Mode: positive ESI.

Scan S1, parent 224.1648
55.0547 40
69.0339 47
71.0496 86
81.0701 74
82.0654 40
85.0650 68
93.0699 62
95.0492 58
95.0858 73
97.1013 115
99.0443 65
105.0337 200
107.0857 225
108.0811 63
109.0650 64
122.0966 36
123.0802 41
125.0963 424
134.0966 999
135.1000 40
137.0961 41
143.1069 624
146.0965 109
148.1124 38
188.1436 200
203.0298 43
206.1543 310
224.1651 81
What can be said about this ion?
The ion is C13H22NO2+. (p = 1.00). RT = 4.2 min.
Peak assignments: 55.0547 = C4H7+ | 69.0339 = C4H5O+ | 71.0496 = C4H7O+ | 81.0701 = C6H9+ | 85.0650 = C5H9O+ | 93.0699 = C7H9+ | 95.0492 = C6H7O+ | 95.0858 = C7H11+ | 97.1013 = C7H13+ | 99.0443 = C5H7O2+ | 105.0337 = C7H5O+ | 107.0857 = C8H11+ | 108.0811 = C7H10N+ | 109.0650 = C7H9O+ | 123.0802 = C8H11O+ | 125.0963 = C8H13O+ (C5H9NO lost) | 134.0966 = C9H12N+ (C4H10O2 lost) | 137.0961 = C9H13O+ (C4H9NO lost) | 143.1069 = C8H15O2+ (C5H7N lost) | 146.0965 = C10H12N+ (C3H10O2 lost) | 188.1436 = C13H18N+ (2 H2O lost) | 206.1543 = C13H20NO+ (H2O lost) | 224.1651 = precursor

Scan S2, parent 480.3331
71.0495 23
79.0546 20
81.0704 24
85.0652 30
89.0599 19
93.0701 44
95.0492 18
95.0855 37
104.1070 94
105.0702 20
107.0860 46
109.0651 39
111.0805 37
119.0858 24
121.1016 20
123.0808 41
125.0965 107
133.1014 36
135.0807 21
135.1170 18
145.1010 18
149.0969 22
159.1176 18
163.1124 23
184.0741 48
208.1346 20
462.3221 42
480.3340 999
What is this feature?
Level 4: C27H46NO6+. RT = 4.3 min.
Peak assignments: 71.0495 = C4H7O+ | 79.0546 = C6H7+ | 81.0704 = C6H9+ | 85.0652 = C5H9O+ | 93.0701 = C7H9+ | 95.0492 = C6H7O+ | 95.0855 = C7H11+ | 104.1070 = C5H14NO+ | 105.0702 = C8H9+ | 107.0860 = C8H11+ | 109.0651 = C7H9O+ | 111.0805 = C7H11O+ | 119.0858 = C9H11+ | 121.1016 = C9H13+ | 123.0808 = C8H11O+ | 125.0965 = C8H13O+ | 133.1014 = C10H13+ | 135.0807 = C9H11O+ | 135.1170 = C10H15+ | 145.1010 = C11H13+ | 149.0969 = C10H13O+ | 159.1176 = C12H15+ | 163.1124 = C11H15O+ | 184.0741 = C9H12O4+• | 208.1346 = C12H18NO2+ | 462.3221 = C27H44NO5+ (H2O lost) | 480.3340 = precursor

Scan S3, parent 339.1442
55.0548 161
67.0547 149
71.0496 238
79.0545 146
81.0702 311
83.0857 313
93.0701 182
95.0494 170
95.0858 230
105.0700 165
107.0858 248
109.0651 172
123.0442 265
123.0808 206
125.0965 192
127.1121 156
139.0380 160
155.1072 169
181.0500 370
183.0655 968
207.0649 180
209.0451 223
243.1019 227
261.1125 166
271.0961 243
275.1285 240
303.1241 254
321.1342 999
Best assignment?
C17H23O7+; most likely C17H22O7 as [M+H]+. No structure assigned. (p = 0.93). RT = 4.4 min.
Peak assignments: 55.0548 = C4H7+ | 67.0547 = C5H7+ | 71.0496 = C4H7O+ | 79.0545 = C6H7+ | 81.0702 = C6H9+ | 83.0857 = C6H11+ | 93.0701 = C7H9+ | 95.0494 = C6H7O+ | 95.0858 = C7H11+ | 105.0700 = C8H9+ | 107.0858 = C8H11+ | 109.0651 = C7H9O+ | 123.0442 = C7H7O2+ | 123.0808 = C8H11O+ | 125.0965 = C8H13O+ | 127.1121 = C8H15O+ | 155.1072 = C9H15O2+ | 181.0500 = C9H9O4+ | 183.0655 = C9H11O4+ | 207.0649 = C11H11O4+ | 209.0451 = C10H9O5+ | 243.1019 = C15H15O3+ (C2H8O4 lost) | 261.1125 = C15H17O4+ (C2H6O3 lost) | 271.0961 = C16H15O4+ (CH8O3 lost) | 275.1285 = C16H19O4+ (CH2O2 + H2O lost) | 303.1241 = C17H19O5+ (2 H2O lost) | 321.1342 = C17H21O6+ (H2O lost)
Ranked candidates for C17H22O7 [M+H]+: 0.13 COC1=C(OC)C(=O)C(C(=O)CCCCCCC(=O)O)=C(C)C1=O (in silico) | 0.87 none of these

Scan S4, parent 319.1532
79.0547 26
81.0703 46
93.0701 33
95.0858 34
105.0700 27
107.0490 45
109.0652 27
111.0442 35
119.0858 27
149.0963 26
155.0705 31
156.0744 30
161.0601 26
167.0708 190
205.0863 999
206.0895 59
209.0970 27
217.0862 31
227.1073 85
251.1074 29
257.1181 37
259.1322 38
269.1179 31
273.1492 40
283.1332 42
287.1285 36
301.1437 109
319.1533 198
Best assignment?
The ion is C18H23O5+. (p = 1.00). RT = 4.4 min.
Peak assignments: 81.0703 = C6H9+ | 107.0490 = C7H7O+ | 167.0708 = C9H11O3+ | 205.0863 = C12H13O3+ | 227.1073 = C15H15O2+ (C3H8O3 lost) | 273.1492 = C17H21O3+ (CH2O2 lost) | 283.1332 = C18H19O3+ (2 H2O lost) | 301.1437 = C18H21O4+ (H2O lost) | 319.1533 = precursor

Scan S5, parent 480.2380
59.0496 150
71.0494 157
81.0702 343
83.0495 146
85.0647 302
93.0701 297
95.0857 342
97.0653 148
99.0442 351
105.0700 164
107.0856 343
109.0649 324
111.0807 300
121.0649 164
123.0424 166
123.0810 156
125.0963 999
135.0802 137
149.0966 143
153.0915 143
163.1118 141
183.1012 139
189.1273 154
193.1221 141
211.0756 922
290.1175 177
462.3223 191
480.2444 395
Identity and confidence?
Tentative composition C28H34NO6+. (p = 0.83). RT = 4.4 min.
Peak assignments: 59.0496 = C3H7O+ | 71.0494 = C4H7O+ | 81.0702 = C6H9+ | 83.0495 = C5H7O+ | 85.0647 = C5H9O+ | 93.0701 = C7H9+ | 95.0857 = C7H11+ | 97.0653 = C6H9O+ | 99.0442 = C5H7O2+ | 105.0700 = C8H9+ | 107.0856 = C8H11+ | 109.0649 = C7H9O+ | 111.0807 = C7H11O+ | 121.0649 = C8H9O+ | 123.0810 = C8H11O+ | 125.0963 = C8H13O+ | 135.0802 = C9H11O+ | 149.0966 = C10H13O+ | 153.0915 = C9H13O2+ | 163.1118 = C11H15O+ | 183.1012 = C10H15O3+ | 189.1273 = C13H17O+ | 193.1221 = C12H17O2+ | 211.0756 = C14H11O2+ | 290.1175 = C19H16NO2+ | 480.2444 = precursor

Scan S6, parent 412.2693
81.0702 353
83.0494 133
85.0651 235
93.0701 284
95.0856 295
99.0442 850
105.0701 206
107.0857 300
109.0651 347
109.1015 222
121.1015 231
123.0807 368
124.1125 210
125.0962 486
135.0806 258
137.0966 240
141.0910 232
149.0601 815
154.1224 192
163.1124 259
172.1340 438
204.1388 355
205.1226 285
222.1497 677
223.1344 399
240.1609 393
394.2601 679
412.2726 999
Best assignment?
Tentative composition C22H38NO6+. (p = 0.81). RT = 4.5 min.
Peak assignments: 81.0702 = C6H9+ | 83.0494 = C5H7O+ | 85.0651 = C5H9O+ | 93.0701 = C7H9+ | 95.0856 = C7H11+ | 99.0442 = C5H7O2+ | 105.0701 = C8H9+ | 107.0857 = C8H11+ | 109.0651 = C7H9O+ | 109.1015 = C8H13+ | 121.1015 = C9H13+ | 123.0807 = C8H11O+ | 124.1125 = C8H14N+ | 125.0962 = C8H13O+ | 135.0806 = C9H11O+ | 137.0966 = C9H13O+ | 141.0910 = C8H13O2+ | 149.0601 = C9H9O2+ | 154.1224 = C9H16NO+ | 163.1124 = C11H15O+ | 172.1340 = C9H18NO2+ | 204.1388 = C13H18NO+ | 205.1226 = C13H17O2+ | 222.1497 = C13H20NO2+ | 240.1609 = C13H22NO3+ | 394.2601 = C22H36NO5+ (H2O lost) | 412.2726 = precursor

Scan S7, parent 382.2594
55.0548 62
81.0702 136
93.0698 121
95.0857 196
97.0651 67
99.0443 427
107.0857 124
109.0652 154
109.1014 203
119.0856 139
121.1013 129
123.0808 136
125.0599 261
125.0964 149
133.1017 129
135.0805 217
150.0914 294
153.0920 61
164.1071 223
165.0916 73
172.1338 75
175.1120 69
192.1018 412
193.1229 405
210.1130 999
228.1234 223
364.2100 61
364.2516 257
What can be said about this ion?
The ion is C21H36NO5+. (p = 0.99). RT = 4.5 min.
Peak assignments: 55.0548 = C4H7+ | 81.0702 = C6H9+ | 93.0698 = C7H9+ | 95.0857 = C7H11+ | 97.0651 = C6H9O+ | 99.0443 = C5H7O2+ | 107.0857 = C8H11+ | 109.0652 = C7H9O+ | 109.1014 = C8H13+ | 119.0856 = C9H11+ | 121.1013 = C9H13+ | 123.0808 = C8H11O+ | 125.0599 = C7H9O2+ | 125.0964 = C8H13O+ | 133.1017 = C10H13+ | 135.0805 = C9H11O+ | 150.0914 = C9H12NO+ | 153.0920 = C9H13O2+ | 164.1071 = C10H14NO+ | 165.0916 = C10H13O2+ | 172.1338 = C9H18NO2+ | 175.1120 = C12H15O+ | 192.1018 = C11H14NO2+ | 193.1229 = C12H17O2+ | 210.1130 = C11H16NO3+ | 228.1234 = C11H18NO4+

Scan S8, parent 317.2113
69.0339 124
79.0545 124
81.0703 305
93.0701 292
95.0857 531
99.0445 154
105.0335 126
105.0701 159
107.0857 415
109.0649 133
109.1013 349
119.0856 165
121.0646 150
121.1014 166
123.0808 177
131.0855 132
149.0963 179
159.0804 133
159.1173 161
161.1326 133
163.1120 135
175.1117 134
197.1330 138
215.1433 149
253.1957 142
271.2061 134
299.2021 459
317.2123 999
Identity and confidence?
C20H29O3+; most likely C20H28O3 as [M+H]+. No structure assigned. (p = 0.85). RT = 4.5 min.
Peak assignments: 69.0339 = C4H5O+ | 79.0545 = C6H7+ | 81.0703 = C6H9+ | 93.0701 = C7H9+ | 95.0857 = C7H11+ | 99.0445 = C5H7O2+ | 105.0335 = C7H5O+ | 105.0701 = C8H9+ | 107.0857 = C8H11+ | 109.0649 = C7H9O+ | 109.1013 = C8H13+ | 119.0856 = C9H11+ | 121.0646 = C8H9O+ | 121.1014 = C9H13+ | 123.0808 = C8H11O+ | 131.0855 = C10H11+ | 149.0963 = C10H13O+ | 159.0804 = C11H11O+ | 159.1173 = C12H15+ | 161.1326 = C12H17+ | 163.1120 = C11H15O+ | 175.1117 = C12H15O+ | 197.1330 = C15H17+ | 215.1433 = C15H19O+ | 253.1957 = C19H25+ (CH2O2 + H2O lost) | 271.2061 = C19H27O+ (CH2O2 lost) | 299.2021 = C20H27O2+ (H2O lost) | 317.2123 = precursor
Ranked candidates for C20H28O3 [M+H]+: 0.40 hydroxyretinoate, CC(C=CC1=C(C)C(O)CCC1(C)C)=CC=CC(C)=CC(=O)O | 0.07 12-hydroxy-kaura-9(11),16-dien-18-oic acid, C=C1CC23CCC4C(C)(C(=O)O)CCCC4(C)C2=CC(O)C1C3 | 0.06 CC1=CCCC2C1(C)CCC(C(=O)O)C2(C)CCc1ccoc1 | 0.05 C=C1CCC2C(C)(C(=O)O)CCCC2(C)C1CCc1ccoc1 | 0.05 C=CC1(C)CC2CCC3C(C)(C(=O)O)CCCC3(C)C2=CC1=O | 0.37 none of these

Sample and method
Sample origin: Homo sapiens
Acquired on: Q Exactive
Preparation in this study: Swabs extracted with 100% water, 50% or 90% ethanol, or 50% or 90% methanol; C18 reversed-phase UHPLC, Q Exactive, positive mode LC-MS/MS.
Run details: swab type: S3; extract: 100% water; method: C18 RP-UHPLC Q Exactive positive; material: feces
Dataset: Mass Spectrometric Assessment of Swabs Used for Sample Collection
